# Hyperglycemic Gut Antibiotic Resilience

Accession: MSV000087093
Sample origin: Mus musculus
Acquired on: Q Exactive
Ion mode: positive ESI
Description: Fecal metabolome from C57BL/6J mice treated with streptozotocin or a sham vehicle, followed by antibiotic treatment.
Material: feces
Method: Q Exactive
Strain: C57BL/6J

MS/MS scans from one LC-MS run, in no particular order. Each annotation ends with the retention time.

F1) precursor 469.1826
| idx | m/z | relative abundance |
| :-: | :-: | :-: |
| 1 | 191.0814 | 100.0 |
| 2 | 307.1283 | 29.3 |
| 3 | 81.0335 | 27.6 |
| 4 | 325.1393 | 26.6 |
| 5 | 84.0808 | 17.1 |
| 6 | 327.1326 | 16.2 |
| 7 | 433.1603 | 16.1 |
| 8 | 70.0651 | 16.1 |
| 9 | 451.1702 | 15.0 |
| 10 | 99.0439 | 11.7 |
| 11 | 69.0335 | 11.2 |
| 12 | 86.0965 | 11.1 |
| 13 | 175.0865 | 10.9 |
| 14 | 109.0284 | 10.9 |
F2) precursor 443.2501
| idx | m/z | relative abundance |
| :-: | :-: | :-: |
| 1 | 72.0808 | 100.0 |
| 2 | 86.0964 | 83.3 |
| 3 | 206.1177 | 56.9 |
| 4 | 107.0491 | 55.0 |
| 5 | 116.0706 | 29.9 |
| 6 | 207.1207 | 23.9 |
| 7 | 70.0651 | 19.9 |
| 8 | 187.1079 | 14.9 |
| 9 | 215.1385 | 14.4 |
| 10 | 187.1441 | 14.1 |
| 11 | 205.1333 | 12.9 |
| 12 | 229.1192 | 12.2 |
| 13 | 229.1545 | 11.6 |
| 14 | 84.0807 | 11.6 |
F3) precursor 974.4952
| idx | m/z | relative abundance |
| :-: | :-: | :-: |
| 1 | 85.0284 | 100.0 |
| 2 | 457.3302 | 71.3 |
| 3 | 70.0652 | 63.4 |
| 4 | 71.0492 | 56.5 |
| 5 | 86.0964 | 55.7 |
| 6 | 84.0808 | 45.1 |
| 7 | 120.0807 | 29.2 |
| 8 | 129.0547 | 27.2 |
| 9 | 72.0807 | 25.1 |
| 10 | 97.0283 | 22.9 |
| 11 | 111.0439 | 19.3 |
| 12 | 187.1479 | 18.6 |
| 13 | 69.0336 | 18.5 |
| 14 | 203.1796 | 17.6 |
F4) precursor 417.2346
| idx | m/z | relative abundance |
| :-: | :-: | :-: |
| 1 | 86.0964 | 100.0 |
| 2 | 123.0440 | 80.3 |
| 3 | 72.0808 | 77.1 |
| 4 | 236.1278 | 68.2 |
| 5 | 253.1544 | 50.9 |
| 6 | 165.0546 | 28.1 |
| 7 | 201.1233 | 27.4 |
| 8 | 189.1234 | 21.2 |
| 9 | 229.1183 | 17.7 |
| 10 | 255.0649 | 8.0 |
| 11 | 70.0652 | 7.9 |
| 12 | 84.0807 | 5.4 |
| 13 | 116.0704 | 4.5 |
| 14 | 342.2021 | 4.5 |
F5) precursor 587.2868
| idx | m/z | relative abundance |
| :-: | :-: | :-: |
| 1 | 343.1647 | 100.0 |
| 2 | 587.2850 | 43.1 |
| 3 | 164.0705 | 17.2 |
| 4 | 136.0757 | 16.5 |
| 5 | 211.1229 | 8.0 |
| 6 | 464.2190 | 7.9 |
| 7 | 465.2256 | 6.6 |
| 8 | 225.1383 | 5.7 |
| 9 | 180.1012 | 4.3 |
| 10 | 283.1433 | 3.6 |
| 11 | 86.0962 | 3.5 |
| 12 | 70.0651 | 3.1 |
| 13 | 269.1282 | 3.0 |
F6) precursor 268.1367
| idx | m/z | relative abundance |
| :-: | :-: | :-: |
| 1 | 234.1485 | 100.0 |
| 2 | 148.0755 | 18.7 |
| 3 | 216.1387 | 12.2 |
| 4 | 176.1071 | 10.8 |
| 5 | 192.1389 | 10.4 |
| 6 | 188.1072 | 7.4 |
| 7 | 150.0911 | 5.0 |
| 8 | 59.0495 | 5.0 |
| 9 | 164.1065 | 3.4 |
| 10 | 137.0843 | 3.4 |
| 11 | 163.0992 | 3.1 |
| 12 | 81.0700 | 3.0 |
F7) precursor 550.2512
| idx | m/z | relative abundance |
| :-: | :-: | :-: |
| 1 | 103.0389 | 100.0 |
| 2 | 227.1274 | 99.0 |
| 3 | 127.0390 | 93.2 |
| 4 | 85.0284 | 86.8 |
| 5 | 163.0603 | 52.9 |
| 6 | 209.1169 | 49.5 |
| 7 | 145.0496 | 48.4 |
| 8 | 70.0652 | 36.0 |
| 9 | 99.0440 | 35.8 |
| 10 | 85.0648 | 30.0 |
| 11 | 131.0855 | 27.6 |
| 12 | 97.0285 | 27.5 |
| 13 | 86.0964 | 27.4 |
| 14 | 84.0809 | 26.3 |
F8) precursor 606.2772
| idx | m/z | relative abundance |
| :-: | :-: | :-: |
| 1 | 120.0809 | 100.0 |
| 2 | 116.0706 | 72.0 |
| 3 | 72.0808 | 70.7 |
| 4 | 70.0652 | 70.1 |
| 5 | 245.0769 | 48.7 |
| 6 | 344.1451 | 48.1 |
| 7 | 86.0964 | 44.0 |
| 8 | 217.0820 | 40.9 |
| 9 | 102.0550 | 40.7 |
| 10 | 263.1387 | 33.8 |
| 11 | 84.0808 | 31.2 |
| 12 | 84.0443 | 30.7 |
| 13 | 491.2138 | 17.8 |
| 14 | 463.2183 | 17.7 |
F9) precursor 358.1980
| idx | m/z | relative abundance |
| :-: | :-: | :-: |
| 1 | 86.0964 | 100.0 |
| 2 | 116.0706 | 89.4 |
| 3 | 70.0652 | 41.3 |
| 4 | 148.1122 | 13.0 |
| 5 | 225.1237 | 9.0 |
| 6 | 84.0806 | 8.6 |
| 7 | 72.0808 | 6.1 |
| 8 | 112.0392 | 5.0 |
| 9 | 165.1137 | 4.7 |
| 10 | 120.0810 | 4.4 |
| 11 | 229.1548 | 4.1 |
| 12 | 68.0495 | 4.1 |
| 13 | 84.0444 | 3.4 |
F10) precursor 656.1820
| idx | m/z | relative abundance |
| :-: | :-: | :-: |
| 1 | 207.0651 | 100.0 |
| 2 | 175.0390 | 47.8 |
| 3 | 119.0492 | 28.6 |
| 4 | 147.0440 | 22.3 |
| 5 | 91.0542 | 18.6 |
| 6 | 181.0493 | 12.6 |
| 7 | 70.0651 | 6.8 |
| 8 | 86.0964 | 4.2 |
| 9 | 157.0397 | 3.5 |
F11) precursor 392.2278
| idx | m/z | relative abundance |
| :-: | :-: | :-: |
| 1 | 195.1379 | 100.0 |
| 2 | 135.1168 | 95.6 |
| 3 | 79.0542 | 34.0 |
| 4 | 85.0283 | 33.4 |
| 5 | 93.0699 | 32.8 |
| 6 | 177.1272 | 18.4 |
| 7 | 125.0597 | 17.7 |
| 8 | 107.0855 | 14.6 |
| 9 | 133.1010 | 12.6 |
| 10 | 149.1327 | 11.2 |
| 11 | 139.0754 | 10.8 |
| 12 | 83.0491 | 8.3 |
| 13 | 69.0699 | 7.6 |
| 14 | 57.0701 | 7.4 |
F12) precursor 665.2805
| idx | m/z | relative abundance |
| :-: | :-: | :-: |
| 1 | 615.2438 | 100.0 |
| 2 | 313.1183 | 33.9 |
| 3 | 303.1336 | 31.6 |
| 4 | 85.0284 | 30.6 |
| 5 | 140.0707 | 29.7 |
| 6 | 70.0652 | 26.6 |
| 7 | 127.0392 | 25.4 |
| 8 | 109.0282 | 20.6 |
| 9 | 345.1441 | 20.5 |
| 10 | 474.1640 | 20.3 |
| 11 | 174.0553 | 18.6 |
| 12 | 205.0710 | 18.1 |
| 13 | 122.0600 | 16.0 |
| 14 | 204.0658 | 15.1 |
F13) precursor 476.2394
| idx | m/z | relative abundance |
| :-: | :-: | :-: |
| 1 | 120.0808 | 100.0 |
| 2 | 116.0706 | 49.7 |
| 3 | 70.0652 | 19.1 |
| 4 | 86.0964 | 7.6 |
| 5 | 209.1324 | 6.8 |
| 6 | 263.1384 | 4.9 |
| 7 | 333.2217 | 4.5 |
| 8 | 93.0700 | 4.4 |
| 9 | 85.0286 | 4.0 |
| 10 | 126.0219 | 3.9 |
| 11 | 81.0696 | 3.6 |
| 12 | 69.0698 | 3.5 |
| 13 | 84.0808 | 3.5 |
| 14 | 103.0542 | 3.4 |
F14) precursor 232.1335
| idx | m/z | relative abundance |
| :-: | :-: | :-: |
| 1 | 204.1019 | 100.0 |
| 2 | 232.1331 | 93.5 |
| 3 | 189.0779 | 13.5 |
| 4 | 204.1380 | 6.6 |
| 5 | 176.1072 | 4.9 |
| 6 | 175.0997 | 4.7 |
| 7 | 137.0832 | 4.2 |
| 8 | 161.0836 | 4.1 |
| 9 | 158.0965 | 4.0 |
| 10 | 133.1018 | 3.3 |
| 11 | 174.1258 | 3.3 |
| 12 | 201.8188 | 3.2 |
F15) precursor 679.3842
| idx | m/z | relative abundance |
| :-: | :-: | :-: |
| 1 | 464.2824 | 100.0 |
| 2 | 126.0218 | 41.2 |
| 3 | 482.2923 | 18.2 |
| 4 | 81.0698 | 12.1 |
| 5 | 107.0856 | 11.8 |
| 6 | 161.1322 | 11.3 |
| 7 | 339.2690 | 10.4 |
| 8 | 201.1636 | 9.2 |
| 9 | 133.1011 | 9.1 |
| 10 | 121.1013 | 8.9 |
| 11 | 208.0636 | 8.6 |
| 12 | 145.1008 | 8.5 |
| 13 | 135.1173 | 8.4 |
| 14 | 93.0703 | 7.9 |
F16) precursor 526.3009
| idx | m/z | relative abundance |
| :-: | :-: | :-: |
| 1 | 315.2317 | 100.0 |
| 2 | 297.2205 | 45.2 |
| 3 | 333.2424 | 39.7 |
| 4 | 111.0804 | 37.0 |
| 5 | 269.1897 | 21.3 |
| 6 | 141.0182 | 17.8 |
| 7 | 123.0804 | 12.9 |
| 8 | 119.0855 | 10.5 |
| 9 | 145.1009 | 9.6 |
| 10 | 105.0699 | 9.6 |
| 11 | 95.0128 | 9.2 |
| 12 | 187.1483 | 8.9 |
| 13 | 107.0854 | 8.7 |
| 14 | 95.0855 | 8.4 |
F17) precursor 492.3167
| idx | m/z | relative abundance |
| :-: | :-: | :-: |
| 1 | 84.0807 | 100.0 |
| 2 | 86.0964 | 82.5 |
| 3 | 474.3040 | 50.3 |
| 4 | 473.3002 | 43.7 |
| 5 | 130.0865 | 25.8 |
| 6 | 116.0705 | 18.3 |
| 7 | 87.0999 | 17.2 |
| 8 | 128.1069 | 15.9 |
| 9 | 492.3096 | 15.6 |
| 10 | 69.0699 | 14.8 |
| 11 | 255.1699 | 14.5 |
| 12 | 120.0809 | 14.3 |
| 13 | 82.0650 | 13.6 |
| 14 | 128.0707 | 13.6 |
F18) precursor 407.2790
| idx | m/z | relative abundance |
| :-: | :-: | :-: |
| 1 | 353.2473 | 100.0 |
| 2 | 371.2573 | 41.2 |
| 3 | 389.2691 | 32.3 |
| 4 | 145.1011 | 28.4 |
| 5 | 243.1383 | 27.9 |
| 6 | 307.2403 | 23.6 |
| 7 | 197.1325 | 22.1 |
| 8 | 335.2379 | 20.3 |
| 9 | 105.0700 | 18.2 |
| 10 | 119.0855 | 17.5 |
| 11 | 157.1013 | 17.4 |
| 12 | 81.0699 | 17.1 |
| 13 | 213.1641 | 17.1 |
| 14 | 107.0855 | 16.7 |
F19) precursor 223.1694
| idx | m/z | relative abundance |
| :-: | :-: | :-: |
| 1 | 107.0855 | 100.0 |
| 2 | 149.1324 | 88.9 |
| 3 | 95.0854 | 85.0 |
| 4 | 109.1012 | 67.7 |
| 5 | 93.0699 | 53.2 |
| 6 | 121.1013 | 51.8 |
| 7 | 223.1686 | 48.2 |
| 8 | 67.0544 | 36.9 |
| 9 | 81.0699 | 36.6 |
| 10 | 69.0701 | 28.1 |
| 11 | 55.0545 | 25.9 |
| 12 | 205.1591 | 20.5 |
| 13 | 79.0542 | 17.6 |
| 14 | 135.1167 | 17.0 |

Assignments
F1 (469.1826): C21H29N2O10+; most likely C21H28N2O10 as [M+H]+. No structure assigned. Observed at 4.09 min.
Assigned peaks: 69.0335: C4H5O+; 70.0651: C4H8N+; 81.0335: C5H5O+; 84.0808: C5H10N+; 86.0965: C5H12N+; 99.0439: C5H7O2+; 109.0284: C6H5O2+; 175.0865: C10H11N2O+; 191.0814: C10H11N2O2+; 307.1283: C15H19N2O5+; 325.1393: C15H21N2O6+; 327.1326: C18H19N2O4+; 433.1603: C21H25N2O8+; 451.1702: C21H27N2O9+
F2 (443.2501): C20H35N4O7+; most likely C20H34N4O7 as [M+H]+. No structure assigned. (p = 0.98). Observed at 4.07 min.
Assigned peaks: 70.0651: C4H8N+; 72.0808: C4H10N+; 84.0807: C5H10N+; 86.0964: C5H12N+; 107.0491: C7H7O+; 116.0706: C5H10NO2+; 187.1079: C8H15N2O3+; 187.1441: C9H19N2O2+; 205.1333: C12H17N2O+; 206.1177: C12H16NO2+; 215.1385: C10H19N2O3+; 229.1192: C10H17N2O4+; 229.1545: C11H21N2O3+
F3 (974.4952): Ion formula C47H76NO20+; adduct and structure open. (p = 1.00). Observed at 5.25 min.
Assigned peaks: 69.0336: C4H5O+; 71.0492: C4H7O+; 85.0284: C4H5O2+; 97.0283: C5H5O2+; 111.0439: C6H7O2+; 129.0547: C6H9O3+; 187.1479: C14H19+; 203.1796: C15H23+; 457.3302: C29H45O4+
F4 (417.2346): C18H33N4O7+; most likely C18H32N4O7 as [M+H]+. No structure assigned. (p = 0.99). Observed at 4.04 min.
Assigned peaks: 70.0652: C4H8N+; 72.0808: C4H10N+; 84.0807: C5H10N+; 86.0964: C5H12N+; 116.0704: C5H10NO2+; 123.0440: C7H7O2+; 165.0546: C9H9O3+; 189.1234: C8H17N2O3+; 201.1233: C9H17N2O3+; 229.1183: C10H17N2O4+; 236.1278: C13H18NO3+; 253.1544: C13H21N2O3+; 342.2021: C16H28N3O5+
F5 (587.2868): C33H39N4O6+; most likely C33H38N4O6 as [M+H]+. No structure assigned. (p = 0.94). Observed at 4.71 min.
Possible structures for C33H38N4O6 [M+H]+ (probability): C=CC1=C(C)C(Cc2[nH]c(C=C3N=C(CC4NC(=O)C(C)=C4C=C)C(C)=C3CCC(=O)O)c(CCC(=O)O)c2C)NC1=O (in silico), p=0.13; not listed, p=0.87
Assigned peaks: 136.0757: C8H10NO+; 164.0705: C9H10NO2+; 180.1012: C10H14NO2+; 211.1229: C14H15N2+; 225.1383: C15H17N2+; 343.1647: C19H23N2O4+; 464.2190: C26H30N3O5+; 587.2850: precursor
F6 (268.1367): C14H22NO2S+; most likely C14H21NO2S as [M+H]+. No structure assigned. (p = 0.82). Observed at 5.23 min.
Assigned peaks: 59.0495: C3H7O+; 148.0755: C9H10NO+; 150.0911: C9H12NO+; 176.1071: C11H14NO+; 188.1072: C12H14NO+; 192.1389: C12H18NO+; 216.1387: C14H18NO+; 234.1485: C14H20NO2+
F7 (550.2512): Ion formula C24H40NO13+; adduct and structure open. (p = 0.99). Observed at 4.01 min.
Assigned peaks: 85.0284: C4H5O2+; 85.0648: C5H9O+; 97.0285: C5H5O2+; 99.0440: C5H7O2+; 103.0389: C4H7O3+; 127.0390: C6H7O3+; 131.0855: C10H11+; 145.0496: C6H9O4+; 163.0603: C6H11O5+; 209.1169: C12H17O3+; 227.1274: C12H19O4+
F8 (606.2772): Ion formula C28H40N5O10+; adduct and structure open. Observed at 4.15 min.
Possible structures for C28H39N5O10 [M+H]+ (probability): CC(C)C(NC(=O)C(CC(=O)O)NC(=O)CCC(N)C(=O)O)C(=O)NC(Cc1ccccc1)C(=O)N1CCCC1C(=O)O (in silico), p=0.11; CCC(C)C(NC(=O)C(CC(=O)O)NC(=O)C(N)CC(=O)O)C(=O)NC(Cc1ccccc1)C(=O)N1CCCC1C(=O)O (in silico), p=0.05; not listed, p=0.84
Assigned peaks: 70.0652: C4H8N+; 72.0808: C4H10N+; 84.0443: C4H6NO+; 84.0808: C5H10N+; 86.0964: C5H12N+; 102.0550: C4H8NO2+; 116.0706: C5H10NO2+; 120.0809: C8H10N+; 217.0820: C8H13N2O5+; 245.0769: C9H13N2O6+; 263.1387: C14H19N2O3+; 344.1451: C14H22N3O7+; 463.2183: C22H31N4O7+; 491.2138: C23H31N4O8+
F9 (358.1980): C16H28N3O6+; most likely C16H27N3O6 as [M+H]+. No structure assigned. (p = 0.94). Observed at 4.00 min.
Possible structures for C16H27N3O6 [M+H]+ (probability): CCC(C)C(NC(=O)C(CO)NC(C)=O)C(=O)N1CCCC1C(=O)O (in silico), p=0.12; not listed, p=0.88
Assigned peaks: 68.0495: C4H6N+; 70.0652: C4H8N+; 72.0808: C4H10N+; 84.0806: C5H10N+; 86.0964: C5H12N+; 112.0392: C5H6NO2+; 116.0706: C5H10NO2+; 120.0810: C8H10N+; 148.1122: C10H14N+; 225.1237: C11H17N2O3+; 229.1548: C11H21N2O3+
F10 (656.1820): Ion formula C28H34NO17+; adduct and structure open. (p = 0.96). Observed at 4.54 min.
Assigned peaks: 91.0542: C7H7+; 119.0492: C8H7O+; 147.0440: C9H7O2+; 175.0390: C10H7O3+; 181.0493: C9H9O4+; 207.0651: C11H11O4+
F11 (392.2278): C18H30O8, seen as [M+NH4]+. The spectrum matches 2-[2-[(Z)-pent-2-enyl]-3-[3,4,5-trihydroxy-6-(hydroxymethyl)oxan-2-yl]oxycyclopentyl]acetic acid, CCC=CCC1C(CC(=O)O)CCC1OC1OC(CO)C(O)C(O)C1O (MSI level 2). Isomers are not excluded. Observed at 4.55 min.
Assigned peaks: 57.0701: C4H9+; 69.0699: C5H9+; 79.0542: C6H7+; 83.0491: C5H7O+; 85.0283: C4H5O2+; 93.0699: C7H9+; 107.0855: C8H11+; 125.0597: C7H9O2+; 133.1010: C10H13+; 135.1168: C10H15+; 139.0754: C8H11O2+; 149.1327: C11H17+; 177.1272: C12H17O+; 195.1379: C12H19O2+
F12 (665.2805): C34H41N4O10+; most likely C34H40N4O10 as [M+H]+. No structure assigned. Likely class: Tetrapyrroles and derivatives. Observed at 4.45 min.
Assigned peaks: 70.0652: C4H8N+; 85.0284: C4H5O2+; 109.0282: C6H5O2+; 122.0600: C7H8NO+; 127.0392: C6H7O3+; 140.0707: C7H10NO2+; 174.0553: C10H8NO2+; 204.0658: C11H10NO3+; 303.1336: C16H19N2O4+; 313.1183: C17H17N2O4+; 345.1441: C18H21N2O5+; 474.1640: C26H24N3O6+; 615.2438: C33H35N4O8+
F13 (476.2394): C24H34N3O7+; most likely C24H33N3O7 as [M+H]+. No structure assigned. Likely class: Carboxylic acids and derivatives. Observed at 5.12 min.
Possible structures for C24H33N3O7 [M+H]+ (probability): CCC(C)C(NC(=O)CCC(=O)O)C(=O)NC(Cc1ccccc1)C(=O)N1CCCC1C(=O)O (in silico), p=0.17; not listed, p=0.83
Assigned peaks: 70.0652: C4H8N+; 85.0286: C4H5O2+; 86.0964: C5H12N+; 93.0700: C7H9+; 116.0706: C5H10NO2+; 120.0808: C8H10N+; 209.1324: C16H17+; 263.1384: C14H19N2O3+
F14 (232.1335): Ion formula C14H18NO2+; adduct and structure open. Observed at 5.73 min.
Possible structures for C14H17NO2 [M+H]+ (probability): 6-ethoxy-2,2,4-trimethylquinolin-8-one, CCOC1=CC(=O)C2=NC(C)(C)C=C(C)C2=C1, p=0.16; not listed, p=0.84
Assigned peaks: 158.0965: C11H12N+; 176.1072: C11H14NO+; 189.0779: C11H11NO2+•; 204.1019: C12H14NO2+; 204.1380: C13H18NO+; 232.1331: precursor
F15 (679.3842): C32H59N2O11S+; most likely C32H55NO11S as [M+NH4]+. No structure assigned. (p = 0.95). Observed at 4.99 min.
Possible structures for C32H55NO11S [M+NH4]+ (probability): CC(CCC(=O)NCCS(=O)(=O)O)C1CCC2C3C(O)CC4CC(OC5OC(CO)C(O)C(O)C5O)CCC4(C)C3CCC12C (in silico), p=0.09; CC(CCC(=O)NCCS(=O)(=O)O)C1CCC2C3C(OC4OC(CO)C(O)C(O)C4O)CC4CC(O)CCC4(C)C3CCC12C (in silico), p=0.03; not listed, p=0.88
Assigned peaks: 81.0698: C6H9+; 93.0703: C7H9+; 107.0856: C8H11+; 121.1013: C9H13+; 126.0218: C2H8NO3S+; 133.1011: C10H13+; 135.1173: C10H15+; 145.1008: C11H13+; 161.1322: C12H17+; 201.1636: C15H21+; 208.0636: C7H14NO4S+; 339.2690: C24H35O+
F16 (526.3009): C27H44NO9+; most likely C27H40O9 as [M+NH4]+. No structure assigned. Likely class: Steroids and steroid derivatives. Observed at 5.20 min.
Assigned peaks: 95.0128: C5H3O2+; 95.0855: C7H11+; 105.0699: C8H9+; 107.0854: C8H11+; 111.0804: C7H11O+; 119.0855: C9H11+; 123.0804: C8H11O+; 141.0182: C6H5O4+; 145.1009: C11H13+; 187.1483: C14H19+; 269.1897: C19H25O+; 297.2205: C21H29O+; 315.2317: C21H31O2+; 333.2424: C21H33O3+
F17 (492.3167): Formula only (level 4): C24H45NO9, [M+H]+. Observed at 5.66 min.
Assigned peaks: 69.0699: C5H9+; 82.0650: C5H8N+; 84.0807: C5H10N+; 86.0964: C5H12N+; 116.0705: C5H10NO2+; 120.0809: C8H10N+; 128.0707: C6H10NO2+; 128.1069: C7H14NO+; 130.0865: C6H12NO2+; 473.3002: C24H43NO8+•; 474.3040: C24H44NO8+
F18 (407.2790): C24H39O5+; most likely C24H38O5 as [M+H]+. No structure assigned. (p = 0.99). Observed at 5.72 min.
Possible structures for C24H38O5 [M+H]+ (probability): 3-alpha-7-beta-12-keto, CC(CCC(=O)O)C1CCC2C3C(O)CC4CC(O)CCC4(C)C3CC(=O)C12C, p=0.39; CC(CCC(=O)O)C1CC(=O)C2C3CCC4CC(O)CCC4(C)C3CC(O)C12C, p=0.04; not listed, p=0.57
Assigned peaks: 81.0699: C6H9+; 105.0700: C8H9+; 107.0855: C8H11+; 119.0855: C9H11+; 145.1011: C11H13+; 157.1013: C12H13+; 197.1325: C15H17+; 213.1641: C16H21+; 335.2379: C24H31O+; 353.2473: C24H33O2+; 371.2573: C24H35O3+; 389.2691: C24H37O4+
F19 (223.1694): Ion formula C14H23O2+; adduct and structure open. (p = 1.00). Observed at 4.96 min.
Assigned peaks: 55.0545: C4H7+; 67.0544: C5H7+; 69.0701: C5H9+; 79.0542: C6H7+; 81.0699: C6H9+; 93.0699: C7H9+; 95.0854: C7H11+; 107.0855: C8H11+; 109.1012: C8H13+; 121.1013: C9H13+; 135.1167: C10H15+; 149.1324: C11H17+; 205.1591: C14H21O+; 223.1686: precursor
